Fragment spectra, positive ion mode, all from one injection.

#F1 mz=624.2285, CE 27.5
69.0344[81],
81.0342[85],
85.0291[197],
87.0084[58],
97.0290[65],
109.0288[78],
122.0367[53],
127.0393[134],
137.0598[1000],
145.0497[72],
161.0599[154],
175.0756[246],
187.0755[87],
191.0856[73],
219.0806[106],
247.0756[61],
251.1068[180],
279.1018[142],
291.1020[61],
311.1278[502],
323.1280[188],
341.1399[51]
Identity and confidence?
C29H38NO14+; most likely C29H34O14 as [M+NH4]+. No structure assigned.
Fragment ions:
  69.0344 = C4H5O+
  81.0342 = C5H5O+
  85.0291 = C4H5O2+
  87.0084 = C3H3O3+
  97.0290 = C5H5O2+
  109.0288 = C6H5O2+
  127.0393 = C6H7O3+
  137.0598 = C8H9O2+
  145.0497 = C6H9O4+
  161.0599 = C10H9O2+
  175.0756 = C11H11O2+
  187.0755 = C12H11O2+
  191.0856 = C15H11+
  219.0806 = C16H11O+
  247.0756 = C17H11O2+
  251.1068 = C17H15O2+
  279.1018 = C18H15O3+
  291.1020 = C19H15O3+
  311.1278 = C19H19O4+
  323.1280 = C20H19O4+
  341.1399 = C20H21O5+

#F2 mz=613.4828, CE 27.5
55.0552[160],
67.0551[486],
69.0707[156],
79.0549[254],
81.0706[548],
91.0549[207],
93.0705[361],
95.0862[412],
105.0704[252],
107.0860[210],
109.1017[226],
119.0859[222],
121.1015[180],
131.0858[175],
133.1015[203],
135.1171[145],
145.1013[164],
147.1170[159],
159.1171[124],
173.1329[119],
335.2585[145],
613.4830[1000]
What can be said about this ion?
C39H65O5+; most likely C39H64O5 as [M+H]+. No structure assigned. Likely class: Glycerolipids.
Fragment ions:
  55.0552 = C4H7+
  67.0551 = C5H7+
  69.0707 = C5H9+
  79.0549 = C6H7+
  81.0706 = C6H9+
  91.0549 = C7H7+
  93.0705 = C7H9+
  95.0862 = C7H11+
  105.0704 = C8H9+
  107.0860 = C8H11+
  109.1017 = C8H13+
  119.0859 = C9H11+
  121.1015 = C9H13+
  131.0858 = C10H11+
  133.1015 = C10H13+
  135.1171 = C10H15+
  145.1013 = C11H13+
  147.1170 = C11H15+
  159.1171 = C12H15+
  173.1329 = C13H17+
  335.2585 = C21H35O3+
  613.4830 = C39H65O5+ precursor

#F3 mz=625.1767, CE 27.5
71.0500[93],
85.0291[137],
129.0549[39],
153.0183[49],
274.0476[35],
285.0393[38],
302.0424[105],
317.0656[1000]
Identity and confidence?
Composition C28H33O16+; not identified further.
Fragment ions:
  71.0500 = C4H7O+
  85.0291 = C4H5O2+
  153.0183 = C7H5O4+
  302.0424 = C15H10O7+•
  317.0656 = C16H13O7+

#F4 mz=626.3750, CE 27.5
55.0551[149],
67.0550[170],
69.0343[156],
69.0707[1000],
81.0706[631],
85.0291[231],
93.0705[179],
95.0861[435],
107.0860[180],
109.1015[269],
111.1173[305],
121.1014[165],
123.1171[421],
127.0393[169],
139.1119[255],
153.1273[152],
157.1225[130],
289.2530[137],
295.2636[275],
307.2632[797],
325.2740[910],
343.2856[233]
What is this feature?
C29H56NO13+; most likely C29H52O13 as [M+NH4]+. No structure assigned.
Fragment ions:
  55.0551 = C4H7+
  67.0550 = C5H7+
  69.0343 = C4H5O+
  69.0707 = C5H9+
  81.0706 = C6H9+
  85.0291 = C4H5O2+
  93.0705 = C7H9+
  95.0861 = C7H11+
  107.0860 = C8H11+
  109.1015 = C8H13+
  111.1173 = C8H15+
  121.1014 = C9H13+
  123.1171 = C9H15+
  127.0393 = C6H7O3+
  139.1119 = C9H15O+
  153.1273 = C10H17O+
  157.1225 = C9H17O2+
  289.2530 = C20H33O+
  295.2636 = C19H35O2+
  307.2632 = C20H35O2+
  325.2740 = C20H37O3+
  343.2856 = C20H39O4+

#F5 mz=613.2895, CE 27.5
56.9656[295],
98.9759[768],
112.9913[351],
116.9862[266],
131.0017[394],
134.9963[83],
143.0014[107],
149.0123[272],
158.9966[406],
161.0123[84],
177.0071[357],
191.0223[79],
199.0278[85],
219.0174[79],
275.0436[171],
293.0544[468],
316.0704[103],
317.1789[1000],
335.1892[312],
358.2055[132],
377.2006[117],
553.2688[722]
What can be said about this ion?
Not annotated.

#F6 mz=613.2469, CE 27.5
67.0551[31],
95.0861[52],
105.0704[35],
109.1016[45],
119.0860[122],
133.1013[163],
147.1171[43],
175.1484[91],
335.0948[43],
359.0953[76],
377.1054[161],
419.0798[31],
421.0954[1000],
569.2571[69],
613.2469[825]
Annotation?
C27H42NaO14+; most likely C27H42O14 as [M+Na]+. No structure assigned.
Fragment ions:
  95.0861 = C7H11+
  109.1016 = C8H13+
  119.0860 = C9H11+
  133.1013 = C10H13+
  147.1171 = C11H15+
  175.1484 = C13H19+
  335.0948 = C11H20NaO10+
  359.0953 = C13H20NaO10+
  377.1054 = C13H22NaO11+
  421.0954 = C14H22NaO13+
  569.2571 = C26H42NaO12+
  613.2469 = C27H42NaO14+ precursor

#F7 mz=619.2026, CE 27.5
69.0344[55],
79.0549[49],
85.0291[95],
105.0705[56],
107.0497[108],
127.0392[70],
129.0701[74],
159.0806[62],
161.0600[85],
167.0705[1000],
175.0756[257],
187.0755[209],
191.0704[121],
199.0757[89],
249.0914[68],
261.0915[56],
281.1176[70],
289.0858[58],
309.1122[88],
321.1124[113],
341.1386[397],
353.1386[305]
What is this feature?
Composition C30H35O14+; not identified further. Likely class: 2-arylbenzofuran flavonoids.
Fragment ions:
  69.0344 = C4H5O+
  79.0549 = C6H7+
  85.0291 = C4H5O2+
  105.0705 = C8H9+
  107.0497 = C7H7O+
  127.0392 = C6H7O3+
  129.0701 = C10H9+
  159.0806 = C11H11O+
  161.0600 = C10H9O2+
  167.0705 = C9H11O3+
  175.0756 = C11H11O2+
  187.0755 = C12H11O2+
  191.0704 = C11H11O3+
  199.0757 = C13H11O2+
  249.0914 = C17H13O2+
  261.0915 = C18H13O2+
  281.1176 = C18H17O3+
  289.0858 = C19H13O3+
  309.1122 = C19H17O4+
  321.1124 = C20H17O4+
  341.1386 = C20H21O5+
  353.1386 = C21H21O5+

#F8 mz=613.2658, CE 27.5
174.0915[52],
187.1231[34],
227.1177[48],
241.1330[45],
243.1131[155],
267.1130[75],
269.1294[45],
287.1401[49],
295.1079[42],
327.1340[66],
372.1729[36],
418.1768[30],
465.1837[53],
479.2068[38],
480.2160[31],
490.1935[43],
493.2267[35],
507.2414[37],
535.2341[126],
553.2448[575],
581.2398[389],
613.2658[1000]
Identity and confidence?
C34H37N4O7+; most likely C34H36N4O7 as [M+H]+. No structure assigned. Likely class: Tetrapyrroles and derivatives.
Fragment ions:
  174.0915 = C11H12NO+
  187.1231 = C12H15N2+
  227.1177 = C14H15N2O+
  243.1131 = C14H15N2O2+
  267.1130 = C16H15N2O2+
  269.1294 = C16H17N2O2+
  287.1401 = C16H19N2O3+
  295.1079 = C17H15N2O3+
  327.1340 = C18H19N2O4+
  418.1768 = C24H24N3O4+
  465.1837 = C29H25N2O4+
  479.2068 = C28H31O7+
  507.2414 = C31H31N4O3+
  535.2341 = C32H31N4O4+
  553.2448 = C32H33N4O5+
  581.2398 = C33H33N4O6+
  613.2658 = C34H37N4O7+ precursor

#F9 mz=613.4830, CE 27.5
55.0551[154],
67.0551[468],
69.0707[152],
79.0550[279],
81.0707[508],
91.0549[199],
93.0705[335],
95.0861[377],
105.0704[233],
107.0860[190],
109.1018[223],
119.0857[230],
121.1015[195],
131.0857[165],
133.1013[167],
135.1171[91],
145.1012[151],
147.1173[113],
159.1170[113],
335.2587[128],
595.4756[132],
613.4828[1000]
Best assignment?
C39H65O5+; most likely C39H64O5 as [M+H]+. No structure assigned. Likely class: Glycerolipids.
Fragment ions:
  55.0551 = C4H7+
  67.0551 = C5H7+
  69.0707 = C5H9+
  79.0550 = C6H7+
  81.0707 = C6H9+
  91.0549 = C7H7+
  93.0705 = C7H9+
  95.0861 = C7H11+
  105.0704 = C8H9+
  107.0860 = C8H11+
  109.1018 = C8H13+
  119.0857 = C9H11+
  121.1015 = C9H13+
  131.0857 = C10H11+
  133.1013 = C10H13+
  135.1171 = C10H15+
  145.1012 = C11H13+
  147.1173 = C11H15+
  159.1170 = C12H15+
  335.2587 = C21H35O3+
  595.4756 = C39H63O4+
  613.4828 = C39H65O5+ precursor

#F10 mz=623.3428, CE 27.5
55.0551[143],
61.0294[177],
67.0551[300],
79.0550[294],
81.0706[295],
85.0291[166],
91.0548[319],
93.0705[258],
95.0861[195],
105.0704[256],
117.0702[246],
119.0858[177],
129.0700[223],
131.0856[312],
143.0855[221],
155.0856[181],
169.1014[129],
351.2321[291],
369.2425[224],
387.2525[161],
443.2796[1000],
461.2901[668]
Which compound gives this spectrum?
Composition C33H51O11+; not identified further.
Fragment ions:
  55.0551 = C4H7+
  61.0294 = C2H5O2+
  67.0551 = C5H7+
  79.0550 = C6H7+
  81.0706 = C6H9+
  85.0291 = C4H5O2+
  91.0548 = C7H7+
  93.0705 = C7H9+
  95.0861 = C7H11+
  105.0704 = C8H9+
  117.0702 = C9H9+
  119.0858 = C9H11+
  129.0700 = C10H9+
  131.0856 = C10H11+
  143.0855 = C11H11+
  155.0856 = C12H11+
  169.1014 = C13H13+
  351.2321 = C24H31O2+
  369.2425 = C24H33O3+
  443.2796 = C27H39O5+
  461.2901 = C27H41O6+

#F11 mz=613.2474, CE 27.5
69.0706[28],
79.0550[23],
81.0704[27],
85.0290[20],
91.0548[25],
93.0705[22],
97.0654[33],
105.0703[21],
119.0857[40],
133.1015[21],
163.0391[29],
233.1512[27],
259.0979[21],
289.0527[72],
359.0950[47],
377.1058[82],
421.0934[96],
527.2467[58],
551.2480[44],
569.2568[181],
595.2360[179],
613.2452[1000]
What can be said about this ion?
C27H42NaO14+; most likely C27H42O14 as [M+Na]+. No structure assigned.
Fragment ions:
  69.0706 = C5H9+
  79.0550 = C6H7+
  81.0704 = C6H9+
  85.0290 = C4H5O2+
  91.0548 = C7H7+
  93.0705 = C7H9+
  97.0654 = C6H9O+
  105.0703 = C8H9+
  119.0857 = C9H11+
  133.1015 = C10H13+
  163.0391 = C9H7O3+
  233.1512 = C13H22NaO2+
  259.0979 = C15H15O4+
  359.0950 = C13H20NaO10+
  377.1058 = C13H22NaO11+
  527.2467 = C24H40NaO11+
  551.2480 = C26H40NaO11+
  569.2568 = C26H42NaO12+
  595.2360 = C27H40NaO13+
  613.2452 = C27H42NaO14+ precursor

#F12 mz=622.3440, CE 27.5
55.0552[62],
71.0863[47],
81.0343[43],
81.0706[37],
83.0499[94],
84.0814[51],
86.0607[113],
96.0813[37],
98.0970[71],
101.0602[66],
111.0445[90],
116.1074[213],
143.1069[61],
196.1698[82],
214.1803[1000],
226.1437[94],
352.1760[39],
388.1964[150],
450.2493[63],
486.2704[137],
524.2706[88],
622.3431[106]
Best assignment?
Ion C29H52NO13+; neutral C29H51NO13, RDBE 5; structure open.
Fragment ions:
  55.0552 = C4H7+
  71.0863 = C5H11+
  81.0343 = C5H5O+
  83.0499 = C5H7O+
  84.0814 = C5H10N+
  86.0607 = C4H8NO+
  98.0970 = C6H12N+
  101.0602 = C5H9O2+
  111.0445 = C6H7O2+
  116.1074 = C6H14NO+
  143.1069 = C8H15O2+
  196.1698 = C12H22NO+
  214.1803 = C12H24NO2+
  226.1437 = C12H20NO3+
  388.1964 = C18H30NO8+
  486.2704 = C24H40NO9+
  524.2706 = C23H42NO12+
  622.3431 = C29H52NO13+ precursor

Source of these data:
Organism listed for the study: Calystegia hederacea
Acquired on: Q Exactive
Data set: Reference metabolome of Calystegia hederacea, several tissues, redundant spectra removed
